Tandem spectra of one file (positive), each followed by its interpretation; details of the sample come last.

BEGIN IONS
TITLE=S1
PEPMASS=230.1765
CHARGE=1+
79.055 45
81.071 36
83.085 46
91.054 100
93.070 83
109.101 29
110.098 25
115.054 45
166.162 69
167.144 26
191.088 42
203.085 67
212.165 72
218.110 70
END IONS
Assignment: The ion is C12H24NO3+. tR 2.9 min.
Peak assignments: 79.055: C6H7+; 81.071: C6H9+; 83.085: C6H11+; 91.054: C7H7+; 93.070: C7H9+; 109.101: C8H13+; 110.098: C7H12N+; 115.054: C9H7+; 167.144: C11H19O+ (CH5NO2 lost); 212.165: C12H22NO2+ (H2O lost)

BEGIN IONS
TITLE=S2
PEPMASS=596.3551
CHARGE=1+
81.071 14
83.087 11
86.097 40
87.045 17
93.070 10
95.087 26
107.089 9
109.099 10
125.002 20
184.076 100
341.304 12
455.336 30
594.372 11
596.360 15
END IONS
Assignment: The ion is C28H55NO10P+. Class: Glycerophospholipids. tR 3.7 min.
Peak assignments: 81.071: C6H9+; 83.087: C6H11+; 86.097: C5H12N+; 87.045: C4H7O2+; 93.070: C7H9+; 95.087: C7H11+; 125.002: C2H6O4P+; 184.076: C12H10NO+; 341.304: C21H41O3+; 455.336: C26H47O6+; 596.360: precursor

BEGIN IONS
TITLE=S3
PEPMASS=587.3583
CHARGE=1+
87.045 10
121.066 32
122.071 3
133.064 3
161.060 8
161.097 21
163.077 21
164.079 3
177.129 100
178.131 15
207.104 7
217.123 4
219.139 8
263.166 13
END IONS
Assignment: C34H50O8, [M+H]+: Cc1cc(CCC(=O)OCCOCCOCCOC(=O)CCc2cc(C)c(O)c(C(C)(C)C)c2)cc(C(C)(C)C)c1O or an isomer (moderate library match). tR 4.0 min.
Peak assignments: 87.045: C4H7O2+; 121.066: C8H9O+; 161.097: C11H13O+; 163.077: C10H11O2+; 177.129: C12H17O+; 219.139: C14H19O2+

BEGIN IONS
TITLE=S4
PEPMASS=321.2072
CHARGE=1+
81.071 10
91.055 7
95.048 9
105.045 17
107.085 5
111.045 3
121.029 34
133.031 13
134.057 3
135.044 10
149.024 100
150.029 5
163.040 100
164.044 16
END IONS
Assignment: Ion C19H29O4+, likely [M+H]+ of C19H28O4; structure open. tR 4.3 min.
Peak assignments: 81.071: C6H9+; 91.055: C7H7+; 95.048: C6H7O+; 107.085: C8H11+; 121.029: C7H5O2+; 135.044: C8H7O2+; 149.024: C8H5O3+; 163.040: C9H7O3+

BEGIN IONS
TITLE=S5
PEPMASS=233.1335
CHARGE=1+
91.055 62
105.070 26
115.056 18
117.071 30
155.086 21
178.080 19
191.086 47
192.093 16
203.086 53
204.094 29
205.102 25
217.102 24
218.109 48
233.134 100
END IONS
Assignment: The ion is C18H17+. tR 2.9 min.
Peak assignments: 91.055: C7H7+; 105.070: C8H9+; 117.071: C9H9+; 155.086: C12H11+ (C6H6 lost); 191.086: C15H11+ (C3H6 lost); 203.086: C16H11+ (C2H6 lost); 205.102: C16H13+ (C2H4 lost); 217.102: C17H13+ (CH4 lost); 233.134: precursor

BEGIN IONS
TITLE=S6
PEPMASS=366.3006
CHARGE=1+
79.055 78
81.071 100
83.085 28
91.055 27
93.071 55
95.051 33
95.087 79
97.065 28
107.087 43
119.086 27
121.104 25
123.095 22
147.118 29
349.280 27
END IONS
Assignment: The ion is C22H40NO3+. tR 3.6 min.
Peak assignments: 79.055: C6H7+; 81.071: C6H9+; 83.085: C6H11+; 91.055: C7H7+; 93.071: C7H9+; 95.051: C6H7O+; 97.065: C6H9O+; 107.087: C8H11+; 119.086: C9H11+; 147.118: C11H15+

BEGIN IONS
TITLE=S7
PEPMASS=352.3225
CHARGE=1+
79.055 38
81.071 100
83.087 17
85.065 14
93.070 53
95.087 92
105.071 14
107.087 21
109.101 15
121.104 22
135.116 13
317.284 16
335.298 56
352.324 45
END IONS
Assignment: Tentative composition C22H42NO2+. tR 4.0 min.
Peak assignments: 79.055: C6H7+; 81.071: C6H9+; 85.065: C5H9O+; 93.070: C7H9+; 95.087: C7H11+; 105.071: C8H9+; 107.087: C8H11+; 109.101: C8H13+; 135.116: C10H15+; 317.284: C22H37O+ (H2O + NH3 lost); 335.298: C22H39O2+ (NH3 lost); 352.324: precursor

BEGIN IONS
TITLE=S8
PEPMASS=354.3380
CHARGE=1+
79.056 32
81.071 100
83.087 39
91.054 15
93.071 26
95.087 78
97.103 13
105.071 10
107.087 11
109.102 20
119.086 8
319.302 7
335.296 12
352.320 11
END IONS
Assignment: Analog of NAE 16:1; mass difference +56.0626, +C4H8. Likely C22H43NO2, observed as [M+H]+. Treat the relationship as a lead only. tR 4.3 min.
Peak assignments: 79.056: C6H7+; 81.071: C6H9+; 83.087: C6H11+; 91.054: C7H7+; 93.071: C7H9+; 95.087: C7H11+; 97.103: C7H13+; 105.071: C8H9+; 107.087: C8H11+; 109.102: C8H13+

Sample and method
Mass spectrometer: maXis
Sample: run type: blank
Data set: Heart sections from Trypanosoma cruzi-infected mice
